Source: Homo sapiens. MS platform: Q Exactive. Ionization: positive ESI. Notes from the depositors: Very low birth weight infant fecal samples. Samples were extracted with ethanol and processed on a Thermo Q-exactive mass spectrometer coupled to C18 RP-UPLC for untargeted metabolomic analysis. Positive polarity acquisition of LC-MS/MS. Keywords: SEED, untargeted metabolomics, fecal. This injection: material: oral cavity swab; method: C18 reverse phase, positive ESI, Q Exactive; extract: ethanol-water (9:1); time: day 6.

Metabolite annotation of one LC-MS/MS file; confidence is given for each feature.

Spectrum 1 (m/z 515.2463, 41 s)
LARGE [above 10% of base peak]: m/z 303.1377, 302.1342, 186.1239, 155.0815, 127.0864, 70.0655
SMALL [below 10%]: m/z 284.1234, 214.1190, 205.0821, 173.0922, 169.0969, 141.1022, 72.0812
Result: Likely formula C21H34N6O9 ([M+H]+, ion C21H35N6O9+). Likely class: Carboxylic acids and derivatives.
Possible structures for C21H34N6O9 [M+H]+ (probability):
CC(C)C(NC(=O)C(N)CC(N)=O)C(=O)N1CCCC1C(=O)NCC(=O)NC(CCC(=O)O)C(=O)O (in silico) 0.21
not listed 0.79
Peak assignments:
302.1342 C12H20N3O6+
214.1190 C9H16N3O3+
186.1239 C8H16N3O2+
169.0969 C8H13N2O2+
155.0815 C7H11N2O2+
127.0864 C6H11N2O+
72.0812 C4H10N+
70.0655 C4H8N+

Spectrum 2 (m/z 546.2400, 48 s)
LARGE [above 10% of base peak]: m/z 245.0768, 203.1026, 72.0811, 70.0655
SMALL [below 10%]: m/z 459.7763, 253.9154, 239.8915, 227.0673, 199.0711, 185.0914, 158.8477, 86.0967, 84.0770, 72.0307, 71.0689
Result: Ion formula C22H36N5O11+; adduct and structure open. Likely class: Polypeptides.
Peak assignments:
245.0768 C9H13N2O6+
227.0673 C9H11N2O5+
203.1026 C8H15N2O4+
86.0967 C5H12N+
72.0811 C4H10N+
70.0655 C4H8N+

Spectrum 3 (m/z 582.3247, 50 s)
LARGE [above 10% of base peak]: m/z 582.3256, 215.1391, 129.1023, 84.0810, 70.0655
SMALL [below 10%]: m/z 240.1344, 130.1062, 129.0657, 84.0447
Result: Ion formula C26H44N7O8+; adduct and structure open. Likely class: Polypeptides.
Peak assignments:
582.3256 precursor
240.1344 C11H18N3O3+
215.1391 C10H19N2O3+
129.1023 C6H13N2O+
129.0657 C5H9N2O2+
84.0810 C5H10N+
70.0655 C4H8N+

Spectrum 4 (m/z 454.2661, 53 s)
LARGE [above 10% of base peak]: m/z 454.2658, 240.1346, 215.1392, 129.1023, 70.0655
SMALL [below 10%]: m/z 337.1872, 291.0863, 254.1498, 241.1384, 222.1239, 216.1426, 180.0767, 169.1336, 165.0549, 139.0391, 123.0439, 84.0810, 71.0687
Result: Ion formula C21H36N5O6+; adduct and structure open.
Peak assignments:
454.2658 precursor
240.1346 C11H18N3O3+
215.1392 C10H19N2O3+
180.0767 C8H10N3O2+
169.1336 C9H17N2O+
139.0391 C7H7O3+
129.1023 C6H13N2O+
123.0439 C7H7O2+
84.0810 C5H10N+
70.0655 C4H8N+

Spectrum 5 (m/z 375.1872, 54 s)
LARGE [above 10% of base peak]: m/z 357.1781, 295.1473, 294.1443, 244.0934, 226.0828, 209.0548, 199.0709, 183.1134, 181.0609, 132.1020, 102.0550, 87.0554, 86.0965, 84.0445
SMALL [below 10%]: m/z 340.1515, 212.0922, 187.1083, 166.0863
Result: Likely formula C15H26N4O7 ([M+H]+, ion C15H27N4O7+). Likely class: Polypeptides.
Peak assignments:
357.1781 C15H25N4O6+
340.1515 C15H22N3O6+
294.1443 C14H20N3O4+
244.0934 C9H14N3O5+
226.0828 C9H12N3O4+
212.0922 C10H14NO4+
199.0709 C8H11N2O4+
187.1083 C8H15N2O3+
183.1134 C9H15N2O2+
181.0609 C8H9N2O3+
166.0863 C9H12NO2+
132.1020 C6H14NO2+
102.0550 C4H8NO2+
87.0554 C3H7N2O+
86.0965 C5H12N+
84.0445 C4H6NO+

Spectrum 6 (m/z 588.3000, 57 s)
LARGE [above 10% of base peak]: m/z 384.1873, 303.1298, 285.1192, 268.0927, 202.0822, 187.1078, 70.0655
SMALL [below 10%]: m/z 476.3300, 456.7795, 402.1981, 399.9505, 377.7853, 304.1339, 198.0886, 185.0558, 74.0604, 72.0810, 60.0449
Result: Likely formula C24H41N7O10 ([M+H]+, ion C24H42N7O10+). Likely class: Carboxylic acids and derivatives.
Peak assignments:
402.1981 C16H28N5O7+
202.0822 C7H12N3O4+
187.1078 C8H15N2O3+
185.0558 C7H9N2O4+
74.0604 C3H8NO+
72.0810 C4H10N+
70.0655 C4H8N+
60.0449 C2H6NO+

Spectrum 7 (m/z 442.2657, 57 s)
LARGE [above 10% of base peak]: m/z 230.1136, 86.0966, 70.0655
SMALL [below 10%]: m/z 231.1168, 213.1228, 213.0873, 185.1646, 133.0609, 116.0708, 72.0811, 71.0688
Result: Likely formula C20H35N5O6 ([M+H]+, ion C20H36N5O6+).
Possible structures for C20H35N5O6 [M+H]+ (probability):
CC(C)CC(N)C(=O)NC(C(=O)N1CCCC1C(=O)NC(CC(N)=O)C(=O)O)C(C)C (in silico) 0.07
CCC(C)C(N)C(=O)NC(C(=O)N1CCCC1C(=O)NC(CC(N)=O)C(=O)O)C(C)C (in silico) 0.04
not listed 0.89
Peak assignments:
230.1136 C9H16N3O4+
213.1228 C10H17N2O3+
213.0873 C9H13N2O4+
185.1646 C10H21N2O+
133.0609 C4H9N2O3+
86.0966 C5H12N+
70.0655 C4H8N+

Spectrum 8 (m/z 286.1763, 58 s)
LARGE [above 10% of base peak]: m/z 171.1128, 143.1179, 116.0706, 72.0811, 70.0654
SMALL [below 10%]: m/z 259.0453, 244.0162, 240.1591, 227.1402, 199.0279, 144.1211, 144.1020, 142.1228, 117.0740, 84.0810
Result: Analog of Leucylproline (CC(C)CC(N)C(=O)N1CCCC1C(=O)O); mass difference +57.0215, +C2H3NO. (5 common, 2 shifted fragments) Ion C13H24N3O4+, neutral C13H23N3O4. The formula is firmer than the structure.
Peak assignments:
143.1179 C7H15N2O+
116.0706 C5H10NO2+
84.0810 C5H10N+
72.0811 C4H10N+
70.0654 C4H8N+

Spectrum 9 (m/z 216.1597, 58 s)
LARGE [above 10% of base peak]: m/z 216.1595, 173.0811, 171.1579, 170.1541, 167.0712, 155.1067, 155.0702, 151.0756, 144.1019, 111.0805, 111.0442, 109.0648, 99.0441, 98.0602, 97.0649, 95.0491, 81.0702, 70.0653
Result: Likely formula C11H21NO3 ([M+H]+, ion C11H22NO3+).
Possible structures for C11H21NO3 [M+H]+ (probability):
2-amino-8-oxoundecanoic acid, CCCC(=O)CCCCCC(N)C(=O)O 0.05
CC(=O)CC(C)NC(CC(C)C)C(=O)O 0.04
2-amino-10-oxoundecanoic acid, CC(=O)CCCCCCCC(N)C(=O)O 0.04
CCC(C)C(NC(C)CC(C)=O)C(=O)O 0.03
not listed 0.84
Peak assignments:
216.1595 precursor
170.1541 C10H20NO+
155.1067 C9H15O2+
144.1019 C7H14NO2+
111.0805 C7H11O+
111.0442 C6H7O2+
109.0648 C7H9O+
99.0441 C5H7O2+
98.0602 C5H8NO+
97.0649 C6H9O+
95.0491 C6H7O+
81.0702 C6H9+
70.0653 C4H8N+

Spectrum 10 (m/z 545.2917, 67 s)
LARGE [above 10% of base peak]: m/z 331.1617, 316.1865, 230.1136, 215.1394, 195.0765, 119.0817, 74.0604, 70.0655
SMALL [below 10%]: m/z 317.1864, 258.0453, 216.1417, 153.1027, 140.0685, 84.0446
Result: Likely formula C23H40N6O9 ([M+H]+, ion C23H41N6O9+). Likely class: Polypeptides.
Peak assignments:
331.1617 C13H23N4O6+
317.1864 C18H25N2O3+
316.1865 C14H26N3O5+
230.1136 C9H16N3O4+
215.1394 C10H19N2O3+
195.0765 C9H11N2O3+
153.1027 C8H13N2O+
119.0817 C4H11N2O2+
84.0446 C4H6NO+
74.0604 C3H8NO+
70.0655 C4H8N+

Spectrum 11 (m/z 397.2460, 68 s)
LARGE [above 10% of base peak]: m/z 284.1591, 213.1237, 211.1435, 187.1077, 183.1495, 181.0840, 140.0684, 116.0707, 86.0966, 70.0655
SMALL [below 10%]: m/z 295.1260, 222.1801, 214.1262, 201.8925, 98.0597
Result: Likely formula C19H32N4O5 ([M+H]+, ion C19H33N4O5+). Likely class: Polypeptides.
Possible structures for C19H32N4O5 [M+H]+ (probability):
CC(C)CC(NC(=O)C(C)N)C(=O)N1CCCC1C(=O)N1CCCC1C(=O)O (in silico) 0.09
CCC(C)C(NC(=O)C(C)N)C(=O)N1CCCC1C(=O)N1CCCC1C(=O)O (in silico) 0.07
CC(C)CC(N)C(=O)NC(C)C(=O)N1CCCC1C(=O)N1CCCC1C(=O)O (in silico) 0.03
not listed 0.81
Peak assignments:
284.1591 C13H22N3O4+
222.1801 C9H24N3O3+
213.1237 C10H17N2O3+
211.1435 C11H19N2O2+
187.1077 C8H15N2O3+
183.1495 C10H19N2O+
181.0840 C8H11N3O2+•
140.0684 C5H8N4O+•
116.0707 C5H10NO2+
98.0597 C5H8NO+
86.0966 C5H12N+
70.0655 C4H8N+

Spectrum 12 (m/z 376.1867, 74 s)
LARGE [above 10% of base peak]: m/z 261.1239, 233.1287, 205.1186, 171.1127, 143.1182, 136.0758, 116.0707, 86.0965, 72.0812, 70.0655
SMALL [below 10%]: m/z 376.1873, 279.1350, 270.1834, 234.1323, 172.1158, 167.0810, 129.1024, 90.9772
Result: Likely formula C19H25N3O5 ([M+H]+, ion C19H26N3O5+).
Possible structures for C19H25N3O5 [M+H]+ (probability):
Pro-Tyr-Pro, O=C(NC(Cc1ccc(O)cc1)C(=O)N1CCCC1C(=O)O)C1CCCN1 0.46
Tyr-Pro-Pro, NC(Cc1ccc(O)cc1)C(=O)N1CCCC1C(=O)N1CCCC1C(=O)O 0.06
not listed 0.48
Peak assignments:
376.1873 precursor
279.1350 C14H19N2O4+
261.1239 C14H17N2O3+
233.1287 C13H17N2O2+
205.1186 C8H17N2O4+
171.1127 C8H15N2O2+
143.1182 C7H15N2O+
136.0758 C8H10NO+
116.0707 C5H10NO2+
86.0965 C5H12N+
72.0812 C4H10N+
70.0655 C4H8N+
